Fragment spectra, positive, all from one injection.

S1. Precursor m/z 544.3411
86.0969 (4, C5H12N+), 104.1067 (15, C5H14NO+), 124.9996 (7, C2H6O4P+), 166.0625 (4, C5H13NO3P+), 184.0724 (50, C5H15NO4P+), 258.1100 (6, C8H21NO6P+), 361.2745 (3, C23H37O3+), 526.3295 (66, C28H49NO6P+ (loss of H2O)), 542.6100 (8), 544.3395 (100, C28H51NO7P+ precursor)
Result: Level 3: LPC 20:4 | C28H50NO7P | [M+H]+. Observed at 1.3 min.

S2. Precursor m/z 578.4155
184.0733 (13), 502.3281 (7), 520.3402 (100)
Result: Unknown. Observed at 1.3 min.

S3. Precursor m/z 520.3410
86.0972 (4, C5H12N+), 104.1070 (16, C5H14NO+), 124.9994 (7, C2H6O4P+), 166.0623 (3, C5H13NO3P+), 184.0723 (49, C5H15NO4P+), 258.1101 (5, C8H21NO6P+), 337.2740 (8, C21H37O3+), 443.2568 (5, C23H40O6P+ (loss of C3H11NO)), 502.3301 (62, C26H49NO6P+ (loss of H2O)), 518.6883 (7), 520.3401 (100, C26H51NO7P+ precursor)
Result: LPC 18:2, C26H50NO7P, [M+H]+; lysophosphatidylcholine by its class-specific fragments. Double-bond position and branching are not determined. Observed at 1.4 min.

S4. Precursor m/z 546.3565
86.0973 (2, C5H12N+), 104.1075 (12, C5H14NO+), 124.9999 (3, C2H6O4P+), 166.0626 (2), 184.0735 (40, C5H15NO4P+), 258.1110 (2), 363.2908 (2, C23H39O3+), 469.2708 (2, C25H42O6P+ (loss of C3H11NO)), 528.3470 (34, C28H51NO6P+ (loss of H2O)), 544.6173 (4), 546.3569 (100, C28H53NO7P+ precursor)
Result: lysophosphatidylcholine; LPC 20:3; C28H52NO7P; [M+H]+. Double-bond position and branching are not determined. Observed at 1.6 min.

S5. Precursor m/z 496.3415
60.0833 (3), 86.0973 (7, C5H12N+), 104.1073 (21, C5H14NO+), 124.9998 (11, C2H6O4P+), 166.0628 (7, C5H13NO3P+), 184.0730 (63, C5H15NO4P+), 184.9621 (3), 258.1107 (11), 313.2746 (22, C19H37O3+), 419.2578 (10, C21H40O6P+ (loss of C3H11NO)), 478.3296 (94, C24H49NO6P+ (loss of H2O)), 494.7654 (11), 496.3404 (100, C24H51NO7P+ precursor)
Result: Lipid: LPC 16:0 (C24H50NO7P, [M+H]+). The spectrum gives chain length, not branching or attachment site. Observed at 1.7 min.

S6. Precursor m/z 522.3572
86.0972 (5, C5H12N+), 104.1072 (16, C5H14NO+), 124.9999 (8, C2H6O4P+), 166.0626 (4, C5H13NO3P+), 184.0730 (64, C5H15NO4P+), 258.1105 (6, C8H21NO6P+), 339.2905 (11, C21H39O3+), 445.2732 (5, C23H42O6P+ (loss of C3H11NO)), 504.3458 (69, C26H51NO6P+ (loss of H2O)), 520.6973 (7), 522.3561 (100, C26H53NO7P+ precursor)
Result: lysophosphatidylcholine; LPC 18:1; C26H52NO7P; [M+H]+. Observed at 1.7 min.

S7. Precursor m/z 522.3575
86.0976 (4), 104.1075 (16, C5H14NO+), 125.0000 (7, C2H6O4P+), 166.0629 (4, C5H13NO3P+), 184.0731 (46, C5H15NO4P+), 258.1108 (7), 339.2907 (12, C21H39O3+), 445.2729 (6, C23H42O6P+ (loss of C3H11NO)), 504.3458 (68, C26H51NO6P+ (loss of H2O)), 520.6987 (7), 522.3564 (100, C26H53NO7P+ precursor)
Result: Lipid: LPC 18:1 (C26H52NO7P, [M+H]+). Observed at 1.9 min.

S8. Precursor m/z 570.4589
89.0603 (7, C4H9O2+), 133.0860 (16, C6H13O3+), 177.1123 (10, C8H17O4+), 221.1390 (3, C10H21O5+), 283.1768 (3), 327.2024 (3, C14H31O8+), 371.2292 (66, C16H35O9+), 511.2820 (25), 512.3643 (7), 553.4319 (12, C29H61O9+ (loss of NH3)), 570.4581 (100, C29H64NO9+ precursor)
Result: Likely formula C29H60O9 ([M+NH4]+, ion C29H64NO9+). Class: Organooxygen compounds. Observed at 1.9 min.
Possible structures for C29H60O9 [M+NH4]+ (probability): CCCCCCCCCCCC(C)OCCOCCOCCOCCOCCOCCOCCOCCO: 0.23 | CCCCCCCCCCCCCOCCOCCOCCOCCOCCOCCOCCOCCO: 0.06 | CCCCCCC(CCCCCC)OCCOCCOCCOCCOCCOCCOCCOCCO (in silico): 0.03 | other: 0.68

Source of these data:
Species: Mus musculus
Strain: C57BL/6
Time: 24 weeks of age
Material: plasma
Treatment: high-fat diet, diet reversed to control
Title: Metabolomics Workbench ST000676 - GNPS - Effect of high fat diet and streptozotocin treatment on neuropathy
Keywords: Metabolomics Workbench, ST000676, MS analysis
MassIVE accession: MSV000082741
